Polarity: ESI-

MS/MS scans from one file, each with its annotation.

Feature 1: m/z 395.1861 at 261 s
strong (>30%): 113.025 [C5H5O3-] 395.186 [C24H27O5- (precursor)]
medium (5-30%): 307.099 [C19H15O4- (C5H12O lost)] 321.150 [C21H21O3- (C3H6O2 lost)] 365.139 [C22H21O5- (C2H6 lost)] 379.155 [C23H23O5- (CH4 lost)]
ID: C24H27O5-; most likely C24H28O5 as [M-H]-. No structure assigned. Estimated probability 0.93.

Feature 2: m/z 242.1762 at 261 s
strong (>30%): 242.176 [C13H24NO3- (precursor)]
medium (5-30%): 181.160 [C12H21O- (CH3NO2 lost)] 225.150 [C13H21O3- (NH3 lost)]
weak (<5%): 224.166 [C13H22NO2- (H2O lost)]
ID: C13H24NO3-; most likely C13H25NO3 as [M-H]-. No structure assigned. Class: Fatty Acyls. Estimated probability 1.00.
Structure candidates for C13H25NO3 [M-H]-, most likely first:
  13-amino-13-oxotridecanoic acid, NC(=O)CCCCCCCCCCCC(=O)O (in silico), p=17%
  not listed, p=83%

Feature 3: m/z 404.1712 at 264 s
strong (>30%): 83.014 [C4H3O2-] 115.040 [C5H7O3-] 304.083 [C15H14NO6-] 372.145 [C20H22NO6- (CH4O lost)]
medium (5-30%): 59.014 [C2H3O2-] 86.025 [C3H4NO2-] 175.041 216.044 217.051 [C12H9O4-] 220.062 [C11H10NO4-] 286.072 [C15H12NO5-] 303.075 [C15H13NO6-•]
ID: Tentative composition C21H26NO7-. Estimated probability 0.73.
Structure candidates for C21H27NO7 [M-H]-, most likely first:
  COC(=O)C(C)NC(=O)CCC(C)=CCc1c(O)c2c(c(C)c1OC)COC2=O, p=5%
  CCOC(=O)C1C(=O)CC(C)(O)C(C(=O)OCC)C1c1ccc(NC(C)=O)cc1, p=4%
  COC(=O)CNC(=O)CCC(C)=CCc1c(OC)c(C)c2c(c1OC)C(=O)OC2, p=3%
  not listed, p=88%

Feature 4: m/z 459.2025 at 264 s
strong (>30%): 441.192 [C25H29O7- (H2O lost)] 459.203 [C25H31O8- (precursor)]
medium (5-30%): 71.014 [C3H3O2-] 73.029 [C3H5O2-] 117.019 [C4H5O4-] 297.186 [C20H25O2-]
ID: Ion formula C25H31O8-; adduct and structure open. Estimated probability 1.00.

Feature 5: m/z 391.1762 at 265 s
strong (>30%): 71.014 [C3H3O2-] 243.139 [C16H19O2-] 373.165 [C21H25O6- (H2O lost)] 391.175 [C21H27O7- (precursor)]
ID: C21H27O7-; most likely C21H28O7 as [M-H]-. No structure assigned. Estimated probability 0.94.

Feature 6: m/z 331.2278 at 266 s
strong (>30%): 331.228 [C21H31O3- (precursor)]
medium (5-30%): 107.050 [C7H7O-] 257.191 [C18H25O- (C3H6O2 lost)] 259.170 [C17H23O2- (C4H8O lost)] 313.217 [C21H29O2- (H2O lost)]
ID: Ion formula C21H31O3-; adduct and structure open. Estimated probability 1.00.

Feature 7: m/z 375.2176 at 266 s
strong (>30%): 257.191 [C18H25O-] 331.228 [C21H31O3- (CO2 lost)]
medium (5-30%): 107.050 [C7H7O-] 313.216
ID: C22H31O5-; most likely C22H32O5 as [M-H]-. No structure assigned. Estimated probability 0.98.

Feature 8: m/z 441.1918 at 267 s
strong (>30%): 441.192 [C25H29O7- (precursor)]
medium (5-30%): 401.160 [C22H25O7- (C3H4 lost)] 423.181 [C25H27O6- (H2O lost)]
weak (<5%): 195.066 [C10H11O4-] 196.070 285.113 [C17H17O4-] 357.171 [C21H25O5- (C4H4O2 lost)] 402.164 424.185
ID: Ion formula C25H29O7-; adduct and structure open. Estimated probability 0.99.

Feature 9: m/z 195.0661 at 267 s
strong (>30%): 109.066 [C7H9O- (C3H2O3 lost)] 133.066 [C9H9O- (CH2O3 lost)] 151.040 [C8H7O3- (C2H4O lost)] 151.076 [C9H11O2- (CO2 lost)] 167.035 [C8H7O4- (C2H4 lost)] 195.066 [C10H11O4- (precursor)]
medium (5-30%): 122.037 [C7H6O2-•] 123.046 [C7H7O2- (C3H4O2 lost)] 149.024 [C8H5O3- (C2H6O lost)] 177.019
ID: Ion formula C10H11O4-; adduct and structure open. Estimated probability 1.00.

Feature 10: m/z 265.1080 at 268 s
strong (>30%): 196.038 [C9H8O5-•]
medium (5-30%): 150.033 167.035 [C8H7O4- (C6H10O lost)] 178.027 [C9H6O4-•]
weak (<5%): 122.037 123.046 149.024 [C8H5O3-]
ID: Ion formula C14H17O5-; adduct and structure open. Estimated probability 1.00.

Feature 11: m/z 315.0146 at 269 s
strong (>30%): 315.015 [C15H7O8- (precursor)]
medium (5-30%): 171.045 215.035 [C12H7O4- (C3O4 lost)] 231.030 [C12H7O5- (C3O3 lost)] 258.017 259.025 [C13H7O6- (C2O2 lost)] 287.020
weak (<5%): 187.040 203.035 229.014 243.030 [C13H7O5- (C2O3 lost)] 257.009
ID: Ion formula C15H7O8-; adduct and structure open. Estimated probability 1.00.

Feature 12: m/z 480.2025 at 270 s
strong (>30%): 220.062 [C11H10NO4-] 411.133 [C22H21NO7-•]
medium (5-30%): 160.041 [C9H6NO2-] 175.027 [C9H5NO3-•] 176.035 [C9H6NO3-] 190.051 [C10H8NO3-] 202.051 [C11H8NO3-]
weak (<5%): 189.043
ID: C27H30NO7-; most likely C27H31NO7 as [M-H]-. No structure assigned. Estimated probability 0.98.
